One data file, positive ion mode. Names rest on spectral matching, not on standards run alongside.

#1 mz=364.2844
74.097 100 C4H12N+
57.071 11 C4H9+
123.081 6 C8H11O+
106.950 5
ID: The ion is C22H38NO3+. Estimated probability 0.93. Elutes at 10.4 min.

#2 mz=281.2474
69.071 100 C5H9+
81.070 80 C6H9+
95.086 80 C7H11+
83.086 78 C6H11+
97.102 63 C7H13+
109.102 53 C8H13+
133.101 43 C10H13+
57.071 40 C4H9+
266.999 39
55.055 38 C4H7+
245.227 36 C18H29+
123.117 35 C9H15+
93.070 30 C7H9+
71.086 28 C5H11+
ID: The ion is C18H33O2+. Class: Fatty Acyls. Estimated probability 1.00. Elutes at 10.4 min.

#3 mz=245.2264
245.226 100 C18H29+ (precursor)
133.101 53 C10H13+
95.086 48 C7H11+
119.086 45 C9H11+
81.070 39 C6H9+
147.117 38 C11H15+
161.133 34 C12H17+
105.070 33 C8H9+
121.102 32 C9H13+
175.148 30 C13H19+
107.086 30 C8H11+
93.070 28 C7H9+
109.102 28 C8H13+
189.164 26 C14H21+
ID: The ion is C18H29+. Estimated probability 1.00. Elutes at 10.4 min.

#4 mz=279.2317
81.070 100 C6H9+
95.086 95 C7H11+
67.055 79 C5H7+
109.101 40 C8H13+
279.232 23 C18H31O2+ (precursor)
93.070 19 C7H9+
69.071 18 C5H9+
123.117 17 C9H15+
135.117 16 C10H15+
107.086 16 C8H11+
121.102 13 C9H13+
83.086 12 C6H11+
137.133 10 C10H17+
57.071 10 C4H9+
ID: The ion is C18H31O2+. Class: Fatty Acyls. Estimated probability 1.00. Elutes at 10.4 min.

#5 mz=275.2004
275.200 100 C18H27O2+ (precursor)
133.101 46 C10H13+
105.070 45 C8H9+
119.086 44 C9H11+
147.117 44 C11H15+
81.070 37 C6H9+
91.055 33 C7H7+
95.086 30 C7H11+
107.086 30 C8H11+
93.070 26 C7H9+
55.055 23 C4H7+
149.096 22 C10H13O+
67.055 21 C5H7+
69.071 20 C5H9+
ID: The ion is C18H27O2+. Class: Fatty Acyls. Estimated probability 1.00. Elutes at 10.5 min.

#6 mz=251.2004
81.070 100 C6H9+
67.055 89 C5H7+
95.086 78 C7H11+
109.101 75 C8H13+
125.096 70 C8H13O+
55.055 49 C4H7+
93.070 44 C7H9+
97.102 43 C7H13+
107.086 43 C8H11+
251.200 43 C16H27O2+ (precursor)
55.019 37 C3H3O+
121.101 37 C9H13+
79.055 33 C6H7+
135.117 28 C10H15+
ID: The ion is C16H27O2+. Estimated probability 1.00. Elutes at 10.5 min.

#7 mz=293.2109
275.200 100 C18H27O2+
149.096 95 C10H13O+
95.050 76 C6H7O+
107.049 74 C7H7O+
107.086 73 C8H11+
55.055 70 C4H7+
81.070 68 C6H9+
67.055 65 C5H7+
79.055 62 C6H7+
93.070 61 C7H9+
293.211 58 C18H29O3+ (precursor)
95.086 54 C7H11+
109.102 46 C8H13+
133.101 45 C10H13+
ID: The ion is C18H29O3+. Estimated probability 1.00. Elutes at 10.5 min.

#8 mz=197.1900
95.086 100 C7H11+
81.070 73 C6H9+
83.086 66 C6H11+
109.102 62 C8H13+
97.102 36 C7H13+
69.071 30 C5H9+
123.117 30 C9H15+
55.055 30 C4H7+
67.055 23 C5H7+
57.071 18 C4H9+
71.050 14 C4H7O+
179.179 11 C13H23+
179.106 10
137.132 10 C10H17+
ID: The ion is C13H25O+. Estimated probability 0.92. Elutes at 10.5 min.

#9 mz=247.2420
95.086 100 C7H11+
149.133 92 C11H17+
121.101 84 C9H13+
247.242 82 C18H31+ (precursor)
135.117 82 C10H15+
107.086 70 C8H11+
109.102 67 C8H13+
163.148 60 C12H19+
81.070 51 C6H9+
93.070 50 C7H9+
69.071 48 C5H9+
191.179 33 C14H23+
83.086 30 C6H11+
177.164 27 C13H21+
ID: The ion is C18H31+. Estimated probability 1.00. Elutes at 10.5 min.

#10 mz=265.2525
95.086 100 C7H11+
81.070 79 C6H9+
109.102 58 C8H13+
67.055 42 C5H7+
69.071 42 C5H9+
121.101 41 C9H13+
123.117 29 C9H15+
83.086 28 C6H11+
107.086 28 C8H11+
57.070 24 C4H9+
93.071 23 C7H9+
135.117 23 C10H15+
163.148 20 C12H19+
247.242 19 C18H31+
ID: The ion is C18H33O+. Estimated probability 1.00. Elutes at 10.5 min.

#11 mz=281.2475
95.086 100 C7H11+
81.070 90 C6H9+
69.070 81 C5H9+
266.999 65
109.101 59 C8H13+
97.101 49 C7H13+
83.086 49 C6H11+
67.055 47 C5H7+
123.117 44 C9H15+
93.070 43 C7H9+
121.101 35 C9H13+
107.086 34 C8H11+
57.070 33 C4H9+
71.086 29 C5H11+
ID: The ion is C18H33O2+. Class: Fatty Acyls. Estimated probability 1.00. Elutes at 10.5 min.

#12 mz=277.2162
93.070 100 C7H9+
277.216 92 C18H29O2+ (precursor)
107.086 75 C8H11+
121.101 75 C9H13+
135.117 68 C10H15+
81.070 65 C6H9+
95.086 62 C7H11+
79.055 56 C6H7+
67.055 52 C5H7+
149.133 38 C11H17+
119.086 32 C9H11+
133.102 31 C10H13+
105.070 29 C8H9+
69.071 28 C5H9+
ID: The ion is C18H29O2+. Estimated probability 1.00. Elutes at 10.5 min.

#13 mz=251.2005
85.102 100 C6H13+
113.096 93 C7H13O+
57.071 32 C4H9+
95.086 30 C7H11+
81.070 25 C6H9+
121.101 23 C9H13+
67.055 19 C5H7+
251.201 16 C16H27O2+ (precursor)
93.070 15 C7H9+
109.102 13 C8H13+
79.055 11 C6H7+
233.190 9 C16H25O+
123.081 8 C8H11O+
69.071 8 C5H9+
ID: The ion is C16H27O2+. Estimated probability 1.00. Elutes at 10.6 min.

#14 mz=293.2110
151.112 100 C10H15O+
275.201 92 C18H27O2+
81.070 91 C6H9+
293.211 84 C18H29O3+ (precursor)
93.070 81 C7H9+
95.086 79 C7H11+
67.055 75 C5H7+
107.086 72 C8H11+
71.086 61 C5H11+
109.102 60 C8H13+
79.055 48 C6H7+
133.101 47 C10H13+
119.086 46 C9H11+
95.049 45 C6H7O+
ID: The ion is C18H29O3+. Class: Fatty Acyls. Estimated probability 1.00. Elutes at 10.6 min.

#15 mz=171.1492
89.071 100 C3H9N2O+
72.045 94 C3H6NO+
171.149 91 C9H19N2O+ (precursor)
83.086 27 C6H11+
55.055 16 C4H7+
148.977 6
125.096 4 C8H13O+
69.070 4
97.101 4
79.055 3
81.070 2
129.070 2
156.094 2
107.086 2
ID: Likely formula C9H18N2O ([M+H]+, ion C9H19N2O+). Estimated probability 0.91. Elutes at 10.6 min.
Ranked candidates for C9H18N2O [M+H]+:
3-Cyclohexyl-1,1-dimethylurea, CN(C)C(=O)NC1CCCCC1: 0.49
not listed: 0.51

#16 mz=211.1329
211.133 100 C12H19O3+ (precursor)
81.034 16 C5H5O+
81.070 15 C6H9+
95.086 15 C7H11+
67.055 11 C5H7+
69.071 10 C5H9+
109.101 7 C8H13+
83.050 7 C5H7O+
83.086 7 C6H11+
55.055 7 C4H7+
193.123 5 C12H17O2+
57.070 5 C4H9+
95.049 5 C6H7O+
123.081 5 C8H11O+
ID: The ion is C12H19O3+. Estimated probability 1.00. Elutes at 10.6 min.

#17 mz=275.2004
275.200 100 C18H27O2+ (precursor)
133.101 55 C10H13+
105.070 54 C8H9+
119.086 43 C9H11+
147.117 40 C11H15+
91.055 30 C7H7+
81.070 29 C6H9+
93.070 22 C7H9+
95.086 22 C7H11+
107.086 21 C8H11+
145.101 21 C11H13+
67.055 20 C5H7+
257.190 16 C18H25O+
159.117 15 C12H15+
ID: The ion is C18H27O2+. Class: Fatty Acyls. Estimated probability 1.00. Elutes at 10.6 min.

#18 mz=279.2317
81.070 100 C6H9+
95.086 93 C7H11+
67.055 81 C5H7+
109.102 47 C8H13+
69.070 27 C5H9+
121.102 25 C9H13+
93.070 23 C7H9+
123.117 20 C9H15+
279.230 19 C18H31O2+ (precursor)
107.086 18 C8H11+
83.086 15 C6H11+
135.117 14 C10H15+
218.823 13
57.071 12 C4H9+
ID: The ion is C18H31O2+. Class: Fatty Acyls. Estimated probability 1.00. Elutes at 10.6 min.

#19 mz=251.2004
95.086 100 C7H11+
81.070 99 C6H9+
67.055 93 C5H7+
85.102 78 C6H13+
113.096 72 C7H13O+
71.086 68 C5H11+
109.102 68 C8H13+
99.081 57 C6H11O+
121.101 48 C9H13+
251.201 46 C16H27O2+ (precursor)
93.070 39 C7H9+
98.985 35
135.117 34 C10H15+
57.071 31 C4H9+
ID: The ion is C16H27O2+. Estimated probability 1.00. Elutes at 10.6 min.

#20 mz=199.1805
74.097 100 C4H12N+
100.076 27 C5H10NO+
199.181 21 C11H23N2O+ (precursor)
83.086 7 C6H11+
72.045 5 C3H6NO+
69.070 4 C5H9+
55.055 4
157.101 3
117.102 2
143.085 2
171.118 2
ID: Likely formula C11H22N2O ([M+H]+, ion C11H23N2O+). Class: Organic carbonic acids and derivatives. Estimated probability 0.96. Elutes at 10.7 min.
Ranked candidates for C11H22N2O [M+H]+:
3-cyclohexyl-1,1-diethylurea, CCN(CC)C(=O)NC1CCCCC1: 0.20
not listed: 0.80

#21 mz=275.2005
275.200 100 C18H27O2+ (precursor)
105.070 49 C8H9+
119.086 47 C9H11+
133.101 46 C10H13+
147.117 44 C11H15+
91.055 32 C7H7+
81.070 24 C6H9+
93.070 19 C7H9+
95.086 19 C7H11+
67.055 18 C5H7+
131.086 17 C10H11+
107.086 17 C8H11+
145.101 17 C11H13+
159.117 16 C12H15+
ID: The ion is C18H27O2+. Class: Fatty Acyls. Estimated probability 1.00. Elutes at 10.7 min.

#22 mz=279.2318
81.070 100 C6H9+
95.086 88 C7H11+
67.055 81 C5H7+
109.101 38 C8H13+
93.070 23 C7H9+
107.086 22 C8H11+
135.117 20 C10H15+
123.117 19 C9H15+
279.231 19 C18H31O2+ (precursor)
121.101 19 C9H13+
69.071 19 C5H9+
79.055 16 C6H7+
83.086 11 C6H11+
137.133 9 C10H17+
ID: The ion is C18H31O2+. Class: Fatty Acyls. Estimated probability 1.00. Elutes at 10.7 min.

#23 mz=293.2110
81.070 100 C6H9+
275.200 94 C18H27O2+
95.086 85 C7H11+
107.086 69 C8H11+
93.070 66 C7H9+
67.055 65 C5H7+
293.211 65 C18H29O3+ (precursor)
79.055 52 C6H7+
109.101 51 C8H13+
133.101 51 C10H13+
105.070 50 C8H9+
119.086 47 C9H11+
121.101 46 C9H13+
69.070 43 C5H9+
ID: The ion is C18H29O3+. Estimated probability 1.00. Elutes at 10.7 min.

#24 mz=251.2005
81.070 100 C6H9+
67.055 90 C5H7+
95.086 81 C7H11+
109.101 53 C8H13+
98.985 36
113.096 34 C7H13O+
123.117 33 C9H15+
121.102 32 C9H13+
57.071 31 C4H9+
93.070 29 C7H9+
251.201 27 C16H27O2+ (precursor)
85.102 27 C6H13+
107.086 26 C8H11+
79.055 21 C6H7+
ID: The ion is C16H27O2+. Estimated probability 1.00. Elutes at 10.7 min.

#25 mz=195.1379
81.070 100 C6H9+
93.070 69 C7H9+
95.086 60 C7H11+
67.055 57 C5H7+
135.117 47 C10H15+
79.055 40 C6H7+
195.138 38 C12H19O2+ (precursor)
107.086 38 C8H11+
81.034 35 C5H5O+
97.065 33 C6H9O+
149.133 29 C11H17+
133.101 25 C10H13+
113.096 25 C7H13O+
159.117 25 C12H15+
ID: The ion is C12H19O2+. Estimated probability 1.00. Elutes at 10.8 min.

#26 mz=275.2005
275.200 100 C18H27O2+ (precursor)
133.101 60 C10H13+
119.086 50 C9H11+
105.070 50 C8H9+
147.117 42 C11H15+
91.055 33 C7H7+
81.070 28 C6H9+
95.086 22 C7H11+
93.070 21 C7H9+
145.101 20 C11H13+
67.055 20 C5H7+
131.085 17 C10H11+
69.070 16 C5H9+
107.086 16 C8H11+
ID: The ion is C18H27O2+. Class: Fatty Acyls. Estimated probability 1.00. May be an in-source fragment of scan 23. Elutes at 10.8 min.

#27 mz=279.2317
81.070 100 C6H9+
95.086 94 C7H11+
67.055 85 C5H7+
109.102 44 C8H13+
279.232 35 C18H31O2+ (precursor)
69.071 27 C5H9+
93.070 25 C7H9+
107.086 22 C8H11+
121.101 21 C9H13+
113.096 21 C7H13O+
123.117 20 C9H15+
85.102 20 C6H13+
71.086 19 C5H11+
135.117 18 C10H15+
ID: The ion is C18H31O2+. Estimated probability 1.00. Elutes at 10.8 min.

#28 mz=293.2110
95.050 100 C6H7O+
81.070 97 C6H9+
95.086 84 C7H11+
275.200 82 C18H27O2+
67.055 65 C5H7+
293.211 64 C18H29O3+ (precursor)
107.086 61 C8H11+
93.070 60 C7H9+
69.070 54 C5H9+
83.086 49 C6H11+
109.102 48 C8H13+
79.055 45 C6H7+
163.112 41 C11H15O+
55.055 41 C4H7+
ID: The ion is C18H29O3+. Estimated probability 1.00. Elutes at 10.8 min.

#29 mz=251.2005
95.086 100 C7H11+
81.070 77 C6H9+
67.055 54 C5H7+
109.102 52 C8H13+
93.070 15 C7H9+
123.117 15 C9H15+
251.201 14 C16H27O2+ (precursor)
69.070 13 C5H9+
107.086 12 C8H11+
79.055 12 C6H7+
121.102 11 C9H13+
135.117 11 C10H15+
55.055 9 C4H7+
85.102 9 C6H13+
ID: The ion is C16H27O2+. Class: Fatty Acyls. Estimated probability 1.00. Elutes at 10.8 min.

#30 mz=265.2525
95.086 100 C7H11+
81.070 91 C6H9+
69.071 79 C5H9+
109.102 68 C8H13+
67.055 66 C5H7+
83.086 52 C6H11+
121.101 42 C9H13+
135.117 40 C10H15+
97.102 39 C7H13+
57.071 34 C4H9+
93.070 34 C7H9+
123.117 33 C9H15+
55.055 33 C4H7+
107.086 33 C8H11+
ID: FA 18:1, C18H34O2, [M+H-H2O]+ (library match). Elutes at 10.9 min.

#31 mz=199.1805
74.097 100 C4H12N+
100.076 29 C5H10NO+
199.181 20 C11H23N2O+ (precursor)
72.045 8 C3H6NO+
83.086 8 C6H11+
69.071 6 C5H9+
55.055 5 C4H7+
157.101 4
81.071 3
79.055 3
117.103 3
135.116 3
97.102 3
143.086 3
ID: Likely formula C11H22N2O ([M+H]+, ion C11H23N2O+). Estimated probability 0.94. Elutes at 10.9 min.
Ranked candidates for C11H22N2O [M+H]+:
3-cyclohexyl-1,1-diethylurea, CCN(CC)C(=O)NC1CCCCC1: 0.20
not listed: 0.80

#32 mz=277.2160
277.216 100 C18H29O2+ (precursor)
93.070 92 C7H9+
107.086 59 C8H11+
81.070 56 C6H9+
79.055 51 C6H7+
67.055 49 C5H7+
135.117 48 C10H15+
95.086 47 C7H11+
121.101 41 C9H13+
149.133 31 C11H17+
69.071 26 C5H9+
133.101 24 C10H13+
109.101 23 C8H13+
91.055 22 C7H7+
ID: The ion is C18H29O2+. Estimated probability 1.00. Elutes at 10.9 min.

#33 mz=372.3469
74.097 100 C4H12N+
91.058 14
100.076 10 C5H10NO+
57.071 8 C4H9+
303.330 6
73.047 6
286.009 5
ID: The ion is C22H46NO3+. Estimated probability 0.96. Elutes at 10.9 min.

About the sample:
Sample origin: Leptolyngbya boryana PCC 6306
Instrument: Q Exactive HF
Sample metadata: setting: shaking flask culture; material: culture supernatant; extract: solid phase extraction
Study: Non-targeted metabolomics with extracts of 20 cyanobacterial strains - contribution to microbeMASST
